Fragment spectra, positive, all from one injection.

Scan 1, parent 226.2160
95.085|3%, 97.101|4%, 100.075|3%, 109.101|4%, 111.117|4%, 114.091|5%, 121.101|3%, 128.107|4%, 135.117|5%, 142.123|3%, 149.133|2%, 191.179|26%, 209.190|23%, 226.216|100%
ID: Composition C14H28NO+; not identified further. Confidence 0.92. It comes off at 27.5 min.
Assigned peaks: 95.085 C7H11+; 97.101 C7H13+; 100.075 C5H10NO+; 109.101 C8H13+; 111.117 C8H15+; 114.091 C6H12NO+; 121.101 C9H13+; 128.107 C7H14NO+ (C7H14 lost); 142.123 C8H16NO+ (C6H12 lost); 149.133 C11H17+ (C3H11NO lost); 191.179 C14H23+ (H2O + NH3 lost); 209.190 C14H25O+ (NH3 lost); 226.216 precursor

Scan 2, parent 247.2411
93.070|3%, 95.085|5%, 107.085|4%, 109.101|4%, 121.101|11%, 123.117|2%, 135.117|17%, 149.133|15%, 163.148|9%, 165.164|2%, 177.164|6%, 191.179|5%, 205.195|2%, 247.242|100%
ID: Composition C18H31+; not identified further. Confidence 1.00. It comes off at 26.2 min.
Assigned peaks: 93.070 C7H9+; 95.085 C7H11+; 107.085 C8H11+; 109.101 C8H13+; 121.101 C9H13+; 123.117 C9H15+; 135.117 C10H15+; 149.133 C11H17+ (C7H14 lost); 163.148 C12H19+ (C6H12 lost); 165.164 C12H21+ (C6H10 lost); 177.164 C13H21+ (C5H10 lost); 191.179 C14H23+ (C4H8 lost); 205.195 C15H25+ (C3H6 lost); 247.242 precursor

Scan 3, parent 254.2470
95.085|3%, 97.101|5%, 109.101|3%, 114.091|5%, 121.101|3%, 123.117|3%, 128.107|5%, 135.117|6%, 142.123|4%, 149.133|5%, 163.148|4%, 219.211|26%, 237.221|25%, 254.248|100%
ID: C16H32NO+; most likely C16H31NO as [M+H]+. No structure assigned. Confidence 0.91. It comes off at 26.7 min.
Assigned peaks: 95.085 C7H11+; 97.101 C7H13+; 109.101 C8H13+; 114.091 C6H12NO+; 121.101 C9H13+; 123.117 C9H15+; 128.107 C7H14NO+; 135.117 C10H15+; 142.123 C8H16NO+; 219.211 C16H27+ (H2O + NH3 lost); 237.221 C16H29O+ (NH3 lost); 254.248 precursor

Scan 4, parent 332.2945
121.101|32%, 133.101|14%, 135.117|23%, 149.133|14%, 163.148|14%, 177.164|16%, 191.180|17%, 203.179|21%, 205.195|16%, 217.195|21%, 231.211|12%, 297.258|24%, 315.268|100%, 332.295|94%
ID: Composition C22H38NO+; not identified further. Likely class: Fatty Acyls. Confidence 1.00. It comes off at 26.1 min.
Assigned peaks: 121.101 C9H13+; 133.101 C10H13+; 135.117 C10H15+; 149.133 C11H17+; 163.148 C12H19+; 177.164 C13H21+; 191.180 C14H23+; 203.179 C15H23+; 205.195 C15H25+; 217.195 C16H25+; 231.211 C17H27+; 297.258 C22H33+ (H2O + NH3 lost); 315.268 C22H35O+ (NH3 lost); 332.295 precursor

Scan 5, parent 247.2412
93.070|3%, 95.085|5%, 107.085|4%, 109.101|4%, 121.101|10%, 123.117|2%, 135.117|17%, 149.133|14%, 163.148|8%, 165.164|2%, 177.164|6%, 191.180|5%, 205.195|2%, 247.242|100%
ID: Composition C18H31+; not identified further. Confidence 1.00. It comes off at 27.2 min.
Assigned peaks: 93.070 C7H9+; 95.085 C7H11+; 107.085 C8H11+; 109.101 C8H13+; 121.101 C9H13+; 123.117 C9H15+; 135.117 C10H15+; 149.133 C11H17+ (C7H14 lost); 163.148 C12H19+ (C6H12 lost); 165.164 C12H21+ (C6H10 lost); 177.164 C13H21+ (C5H10 lost); 191.180 C14H23+ (C4H8 lost); 205.195 C15H25+ (C3H6 lost); 247.242 precursor

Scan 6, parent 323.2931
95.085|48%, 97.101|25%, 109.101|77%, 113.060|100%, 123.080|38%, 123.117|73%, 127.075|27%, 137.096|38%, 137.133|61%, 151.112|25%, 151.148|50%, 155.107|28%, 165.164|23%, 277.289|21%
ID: C21H39O2+; most likely C21H38O2 as [M+H]+. No structure assigned. Confidence 0.81. It comes off at 27.6 min.
Assigned peaks: 95.085 C7H11+; 97.101 C7H13+; 109.101 C8H13+; 113.060 C6H9O2+; 123.080 C8H11O+; 123.117 C9H15+; 127.075 C7H11O2+; 137.096 C9H13O+; 137.133 C10H17+; 151.112 C10H15O+; 151.148 C11H19+; 155.107 C9H15O2+; 165.164 C12H21+; 277.289 C20H37+ (CH2O2 lost)
Ranked candidates for C21H38O2 [M+H]+: 3-Hexadecyl-5-methylfuran-2(5H)-one, CCCCCCCCCCCCCCCCC1=CC(C)OC1=O, p=0.16; something else, p=0.84

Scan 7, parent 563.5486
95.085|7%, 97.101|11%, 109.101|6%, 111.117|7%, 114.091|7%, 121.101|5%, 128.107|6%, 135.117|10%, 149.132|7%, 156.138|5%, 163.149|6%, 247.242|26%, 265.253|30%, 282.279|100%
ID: Composition C36H71N2O2+; not identified further. Confidence 1.00. It comes off at 26.2 min.
Assigned peaks: 95.085 C7H11+; 97.101 C7H13+; 109.101 C8H13+; 111.117 C8H15+; 114.091 C6H12NO+; 121.101 C9H13+; 128.107 C7H14NO+; 135.117 C10H15+; 149.132 C11H17+; 156.138 C9H18NO+; 163.149 C12H19+; 247.242 C18H31+; 265.253 C18H33O+; 282.279 C18H36NO+

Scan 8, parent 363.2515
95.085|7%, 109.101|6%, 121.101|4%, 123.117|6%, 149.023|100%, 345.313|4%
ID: C22H35O4+; most likely C22H34O4 as [M+H]+. No structure assigned. Confidence 0.97. It comes off at 27.4 min.
Assigned peaks: 95.085 C7H11+; 109.101 C8H13+; 123.117 C9H15+; 149.023 C8H5O3+

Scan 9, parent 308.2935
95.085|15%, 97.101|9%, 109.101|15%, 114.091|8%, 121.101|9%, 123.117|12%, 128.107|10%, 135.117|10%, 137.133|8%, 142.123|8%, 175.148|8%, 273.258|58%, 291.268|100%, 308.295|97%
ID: Composition C20H38NO+; not identified further. Confidence 0.99. It comes off at 26.6 min.
Assigned peaks: 95.085 C7H11+; 97.101 C7H13+; 109.101 C8H13+; 114.091 C6H12NO+; 121.101 C9H13+; 123.117 C9H15+; 128.107 C7H14NO+; 135.117 C10H15+; 137.133 C10H17+; 142.123 C8H16NO+; 273.258 C20H33+ (H2O + NH3 lost); 291.268 C20H35O+ (NH3 lost); 308.295 precursor

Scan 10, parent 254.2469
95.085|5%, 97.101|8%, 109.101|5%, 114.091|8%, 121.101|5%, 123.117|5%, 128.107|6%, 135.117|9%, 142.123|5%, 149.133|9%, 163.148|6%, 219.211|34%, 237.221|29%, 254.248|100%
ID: C16H32NO+; most likely C16H31NO as [M+H]+. No structure assigned. Confidence 0.91. It comes off at 25.7 min.
Assigned peaks: 95.085 C7H11+; 97.101 C7H13+; 109.101 C8H13+; 114.091 C6H12NO+; 121.101 C9H13+; 123.117 C9H15+; 128.107 C7H14NO+; 135.117 C10H15+; 142.123 C8H16NO+; 219.211 C16H27+ (H2O + NH3 lost); 237.221 C16H29O+ (NH3 lost); 254.248 precursor

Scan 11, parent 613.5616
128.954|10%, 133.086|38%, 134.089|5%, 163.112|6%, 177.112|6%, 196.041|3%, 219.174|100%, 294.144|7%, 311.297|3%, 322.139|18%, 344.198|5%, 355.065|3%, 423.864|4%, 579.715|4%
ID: Composition C38H74N2NaO2+; not identified further. This ion alone may not settle the call. Confidence 0.93. It comes off at 27.1 min.
Assigned peaks: 163.112 C11H15O+; 219.174 C15H23O+

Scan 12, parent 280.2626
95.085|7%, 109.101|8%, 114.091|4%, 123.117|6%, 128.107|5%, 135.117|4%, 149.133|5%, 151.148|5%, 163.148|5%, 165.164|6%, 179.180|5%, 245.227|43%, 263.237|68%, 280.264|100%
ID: Composition C18H34NO+; not identified further. Likely class: Fatty Acyls. Confidence 1.00. It comes off at 26.6 min.
Assigned peaks: 95.085 C7H11+; 109.101 C8H13+; 114.091 C6H12NO+; 123.117 C9H15+; 128.107 C7H14NO+; 135.117 C10H15+; 149.133 C11H17+; 151.148 C11H19+; 163.148 C12H19+; 165.164 C12H21+; 179.180 C13H23+; 245.227 C18H29+ (H2O + NH3 lost); 263.237 C18H31O+ (NH3 lost); 280.264 precursor

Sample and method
Source: Homo sapiens
Acquired on: LTQ Orbitrap Velos
Preparation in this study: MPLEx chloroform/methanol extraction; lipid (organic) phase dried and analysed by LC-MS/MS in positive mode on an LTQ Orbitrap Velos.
Sample metadata: treatment: MERS-CoV expressing RFP infection; method: lipidomics, positive mode; time: 18 hours; material: Calu-3 2B4 cells
Project: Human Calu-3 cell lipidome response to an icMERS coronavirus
